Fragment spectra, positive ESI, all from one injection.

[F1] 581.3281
50.9577 2
51.9942 1
64.0148 1
84.0799 2
95.0852 3 C7H11+
123.0426 2
125.0951 4 C8H13O+
149.0947 1 C10H13O+
161.0954 1 C11H13O+
181.0834 2 C8H14NaO3+
183.0981 3 C8H16NaO3+
189.1126 2
193.0832 2 C9H14NaO3+
195.0985 7 C9H16NaO3+
204.1052 2
211.0928 7 C9H16NaO4+
223.1274 2
227.1276 3 C12H19O4+
229.1409 2 C10H22NaO4+
237.1089 2 C11H18NaO4+
240.2757 2
247.1317 2 C15H19O3+
249.1072 3
265.1378 2
349.1960 3
371.2413 4 C20H35O6+
393.1773 2
393.2232 32 C20H34NaO6+
395.1656 3 C18H28NaO8+
406.3028 2
409.2182 29 C20H34NaO7+
419.0045 2
421.2181 17 C21H34NaO7+
483.1487 2
581.3291 100 C29H50NaO10+ precursor
Result: Likely formula C29H50O10 ([M+Na]+, ion C29H50NaO10+). Observed at 8.8 min.

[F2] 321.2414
95.0851 12 C7H11+
107.0851 4
109.1009 11 C8H13+
113.0956 6 C7H13O+
119.0852 8 C9H11+
121.1010 5 C9H13+
123.1166 6 C9H15+
133.1005 4 C10H13+
135.1163 5 C10H15+
137.0957 7 C9H13O+
137.1319 4 C10H17+
139.0750 6 C8H11O2+
147.1165 9 C11H15+
149.1322 19 C11H17+
155.1065 6 C9H15O2+
157.0856 18 C8H13O3+
161.1320 8 C12H17+
163.1478 100 C12H19+
169.0861 4
175.1479 5 C13H19+
177.1637 5 C13H21+
183.1010 9 C10H15O3+
187.1474 4 C14H19+
189.1635 14 C14H21+
193.1219 5 C12H17O2+
203.1791 23 C15H23+
207.1373 5 C13H19O2+
221.1535 6 C14H21O2+
229.1582 5
233.1523 6 C15H21O2+ loss of C5H12O
243.1764 5
243.2102 24 C18H27+ loss of C2H6O3
247.1691 7 C16H23O2+ loss of C4H10O
285.2204 8 C20H29O+ loss of 2 H2O
303.2313 95 C20H31O2+ loss of H2O
321.2402 31 C20H33O3+ precursor
Result: Likely formula C20H32O3 ([M+H]+, ion C20H33O3+). Likely class: Prenol lipids. Observed at 10.0 min.
Possible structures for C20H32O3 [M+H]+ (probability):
Grindelic acid, CC1=CCC2C(C)(C)CCCC2(C)C12CCC(C)(CC(=O)O)O2, p=0.39
none of these, p=0.61

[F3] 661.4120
113.9777 1
127.1212 1
150.0494 1
157.9580 1
201.0164 1
222.1088 3 C10H17NNaO3+
224.9061 1
263.1335 1
277.1487 1
325.6511 1
335.1923 2
349.2081 4 C17H30N2NaO4+
377.2034 1
449.2569 1
462.2556 6 C22H37N3NaO6+
476.2711 8 C23H39N3NaO6+
478.2520 1
502.3241 2
534.3149 3 C28H44N3O7+
543.3523 1
548.3298 8
589.3546 31 C29H50N4NaO7+ loss of C4H8O
590.3604 2
605.3479 1
633.4191 1
661.4117 100 C33H58N4NaO8+ precursor
Result: Likely formula C33H58N4O8 ([M+Na]+, ion C33H58N4NaO8+). Likely class: Peptidomimetics. Observed at 10.3 min.
Possible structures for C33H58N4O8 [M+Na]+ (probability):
CC(C)CC1NC(=O)C(C(C)C)NC(=O)CC(C)COC(=O)C(CC(C)C)N(C)C(=O)C(C(C)C)NC(=O)C(C(C)C)OC1=O, p=0.15
Sporidesmolide-I, CC(C)CC1N=C(O)C(C(C)C)N=C(O)C(C(C)C)OC(=O)C(CC(C)C)N(C)C(=O)C(C(C)C)N=C(O)C(C(C)C)OC1=O, p=0.05
none of these, p=0.80

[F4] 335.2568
81.0694 8 C6H9+
85.0643 6 C5H9O+
89.0593 8
95.0849 16 C7H11+
99.0800 10 C6H11O+
107.0850 10 C8H11+
109.1006 9 C8H13+
111.0798 53 C7H11O+
119.0852 6 C9H11+
121.1007 11 C9H13+
123.0800 7 C8H11O+
123.1163 9 C9H15+
125.0956 6 C8H13O+
133.0856 6
133.1003 9 C10H13+
135.0797 16 C9H11O+
135.1165 7 C10H15+
137.0957 10 C9H13O+
147.1162 9 C11H15+
149.1317 7 C11H17+
151.1114 14 C10H15O+
161.1318 10 C12H17+
163.1110 6 C11H15O+
163.1471 6 C12H19+
169.1216 10 C10H17O2+
187.1479 7 C14H19+
205.1590 6
209.1142 10
219.1353 10
241.1939 6 C18H25+ loss of C3H10O3
259.2050 8 C18H27O+ loss of C3H8O2
275.1994 8 C18H27O2+ loss of C3H8O
299.2364 11 C21H31O+ loss of 2 H2O
317.2114 8
317.2468 36 C21H33O2+ loss of H2O
335.2568 100 C21H35O3+ precursor
Result: Likely formula C21H34O3 ([M+H]+, ion C21H35O3+). Observed at 9.1 min.

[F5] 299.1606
55.0549 9 C4H7+
57.0704 30 C4H9+
69.0700 11 C5H9+
81.0693 24 C6H9+
83.0850 52 C6H11+
85.0646 10 C5H9O+
95.0850 30 C7H11+
98.9835 18 H4O4P+
101.0954 51 C6H13O+
107.0852 9 C8H11+
109.1005 30 C8H13+
121.1008 12 C9H13+
123.1165 13 C9H15+
141.1267 13 C9H17O+
142.1301 18
143.0099 38 C2H8O5P+
145.1003 18 C11H13+
147.1158 14 C11H15+
183.1170 10
197.1326 11
199.0721 100 C6H16O5P+
211.1475 10
229.1206 11
239.1424 10
239.1789 10
246.2294 12
253.1574 11
253.1933 28
254.2544 14
257.1523 9
264.2394 10
271.2045 13
281.1536 15
281.1884 30
282.1427 13
299.1638 79 C12H28O6P+ precursor
Result: Composition C12H28O6P+; not identified further. Likely class: Organic phosphoric acids and derivatives. Possibly formed in the source. Observed at 9.6 min.

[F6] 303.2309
83.0853 2 C6H11+
95.0846 3 C7H11+
107.0853 2 C8H11+
109.1008 4 C8H13+
119.0849 3 C9H11+
121.1007 2 C9H13+
123.1164 3 C9H15+
133.1007 4 C10H13+
135.1165 3 C10H15+
137.1321 2 C10H17+
147.1164 3 C11H15+
149.1320 3 C11H17+
159.1163 3 C12H15+
161.1317 4 C12H17+
163.1478 6 C12H19+
173.1322 3 C13H17+
175.1474 3 C13H19+
181.1217 2 C11H17O2+
187.1481 2 C14H19+
189.1629 3 C14H21+
193.1221 3 C12H17O2+
201.1633 2 C15H21+
207.1370 2 C13H19O2+ loss of C7H12
219.1378 2 C14H19O2+ loss of C6H12
221.1533 2 C14H21O2+ loss of C6H10
229.1583 2 C16H21O+ loss of C4H10O
233.1522 3 C15H21O2+ loss of C5H10
243.1762 3
243.2103 18 C18H27+ loss of C2H4O2
247.1682 4 C16H23O2+ loss of C4H8
257.1887 2 C18H25O+ loss of C2H6O
257.2251 3 C19H29+ loss of CH2O2
267.2104 2 C20H27+ loss of 2 H2O
285.1850 5
285.2210 11 C20H29O+ loss of H2O
303.2310 100 C20H31O2+ precursor
Result: Composition C20H31O2+; not identified further. Co-elutes with F2, which gives this ion as a fragment: possibly formed in the source. Observed at 10.0 min.

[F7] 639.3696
76.0515 1
81.0699 2
109.1455 1
116.9296 2
137.0956 2
160.8053 1
163.8154 1
173.1180 2
195.0990 9 C9H16NaO3+
204.9131 1
209.1140 4
211.0931 6 C9H16NaO4+
227.1267 6 C12H19O4+
232.0967 1
241.1406 4 C11H22NaO4+
249.1100 3
250.2950 1
397.2562 8 C22H37O6+
413.2514 4 C22H37O7+
419.2390 19 C22H36NaO6+
421.2183 30 C21H34NaO7+
426.0824 1
435.2337 30 C22H36NaO7+
451.2642 25 C23H40NaO7+
467.2588 15 C23H40NaO8+
475.9686 1
488.4200 2
526.3922 1
543.1949 1
607.3424 100 C31H52NaO10+ loss of CH4O
639.3689 39 C32H56NaO11+ precursor
Result: Likely formula C32H56O11 ([M+Na]+, ion C32H56NaO11+). Observed at 9.7 min.

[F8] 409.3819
81.0693 4 C6H9+
95.0846 9 C7H11+
97.1005 3 C7H13+
109.1005 15 C8H13+
121.1000 6 C9H13+
123.1152 6
135.1156 8 C10H15+
137.1310 9 C10H17+
147.1154 7 C11H15+
149.1312 8 C11H17+
159.1152 5
161.1317 7 C12H17+
163.1471 5 C12H19+
173.1312 4 C13H17+
175.1470 5 C13H19+
177.1627 7 C13H21+
187.1465 5 C14H19+
189.1617 7
201.1616 4
203.1785 8 C15H23+
215.1776 5 C16H23+
217.1939 8 C16H25+
229.1935 6 C17H25+
231.2095 4 C17H27+
232.1409 3
243.2074 3
257.2242 8
259.2401 4 C19H31+
271.2402 8 C20H31+
285.2572 7 C21H33+
299.2719 6 C22H35+
313.2855 5
325.2868 3 C24H37+ loss of C6H12
327.2998 5
353.3184 6 C26H41+ loss of C4H8
409.3831 100 C30H49+ precursor
Result: Composition C30H49+; not identified further. Observed at 12.2 min.
Possible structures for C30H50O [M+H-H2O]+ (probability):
C=CC(C)(C=CC(C)(O)CCC=C(C)CCC=C(C)C)CCC=C(C)CCC=C(C)C, p=0.05
2,3-Oxidosqualene, CC(C)=CCCC(C)=CCCC(C)=CCCC=C(C)CCC=C(C)CCC1OC1(C)C, p=0.05
none of these, p=0.90

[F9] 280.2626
81.0694 10 C6H9+
83.0850 8 C6H11+
95.0850 16 C7H11+
97.1006 10 C7H13+
100.0752 5 C5H10NO+
109.1005 16 C8H13+
111.0798 4 C7H11O+
111.1162 5 C8H15+
114.0908 8 C6H12NO+
119.0847 4 C9H11+
121.1006 7 C9H13+
123.1162 13 C9H15+
128.1064 7 C7H14NO+
133.1005 8 C10H13+
135.1160 9 C10H15+
137.1319 9 C10H17+
142.1222 6 C8H16NO+
147.1164 11 C11H15+
149.1319 12 C11H17+
151.1109 4 C10H15O+
151.1475 9 C11H19+
156.1378 6 C9H18NO+
161.1316 9
163.1473 10 C12H19+
165.1631 11 C12H21+
170.1527 4 C10H20NO+
175.1474 6
179.1787 9 C13H23+
184.1691 7 C11H22NO+ loss of C7H12
189.1633 6
198.1844 4 C12H24NO+ loss of C6H10
219.2100 4 C16H27+ loss of C2H7NO
221.2258 4 C16H29+ loss of C2H5NO
245.2254 71 C18H29+ loss of H2O + NH3
263.2358 93 C18H31O+ loss of NH3
280.2620 100 C18H34NO+ precursor
Result: Composition C18H34NO+; not identified further. Observed at 10.2 min.

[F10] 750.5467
86.0960 28 C5H12N+
154.1584 5 C10H20N+
157.1329 4
185.1279 20 C9H17N2O2+
199.1796 25 C11H23N2O+
225.1948 4 C13H25N2O+
227.1746 100 C12H23N2O2+
253.1901 18 C14H25N2O2+
267.2419 12 C16H31N2O+
281.1859 3
295.2372 32 C17H31N2O2+
298.2115 95 C15H28N3O3+
326.2064 4 C16H28N3O4+
326.2418 2
340.2582 85 C18H34N3O3+
366.2740 42 C20H36N3O3+
383.2996 24 C20H39N4O3+
393.2826 3
408.3195 22 C23H42N3O3+
411.2951 81 C21H39N4O4+
415.0632 2
421.2788 5 C22H37N4O4+
425.3459 10
439.2885 3
451.3593 6 C20H47N6O5+
453.3428 13 C24H45N4O4+
479.3579 43 C26H47N4O4+
496.3846 27 C26H50N5O4+
506.3632 5 C22H48N7O6+
521.4052 9 C29H53N4O4+
524.3784 37 C27H50N5O5+
534.3647 2
592.4384 8 C27H58N7O7+
609.4675 3
637.4585 5
648.1076 2
Result: Likely formula C39H71N7O7 ([M+H]+, ion C39H72N7O7+). Likely class: Carboxylic acids and derivatives. Observed at 9.4 min.
Possible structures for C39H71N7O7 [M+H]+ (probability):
CC(C)CC1NC(=O)C(C)NC(=O)C(CC(C)C)NC(=O)C(CC(C)C)NC(=O)C(CC(C)C)NC(=O)C(CC(C)C)NC(=O)C(CC(C)C)NC1=O (in silico), p=0.13
none of these, p=0.87

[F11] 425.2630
69.0699 5 C5H9+
81.0697 4 C6H9+
83.0852 4 C6H11+
95.0850 8 C7H11+
97.0648 4 C6H9O+
97.1008 4 C7H13+
99.0437 6 C5H7O2+
107.0848 4 C8H11+
109.1010 8 C8H13+
115.0750 6 C6H11O2+
121.1006 5 C9H13+
123.1162 7 C9H15+
125.0958 3 C8H13O+
133.1008 5 C10H13+
135.1163 6 C10H15+
137.0954 3 C9H13O+
145.1008 4 C11H13+
147.1160 4 C11H15+
151.1107 4 C10H15O+
161.1319 4 C12H17+
165.0901 5 C10H13O2+
173.1313 4 C13H17+
175.1118 4 C12H15O+
175.1472 3 C13H19+
239.1388 23 C12H19N2O3+
242.1381 30 C12H20NO4+
265.1566 4
277.2161 4 C18H29O2+
293.1853 4 C16H25N2O3+
355.2217 28 C18H31N2O5+ loss of C4H6O
357.1433 4
397.2705 3
407.2515 3 C22H35N2O5+ loss of H2O
407.2920 13
407.3330 4
425.2627 100 C22H37N2O6+ precursor
Result: The ion is best explained as C22H37N2O6+. Observed at 9.5 min.

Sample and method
Source given for the study: environmental samples
Acquired on: LTQ Orbitrap Elite
Material: sea spray aerosol on filter
Data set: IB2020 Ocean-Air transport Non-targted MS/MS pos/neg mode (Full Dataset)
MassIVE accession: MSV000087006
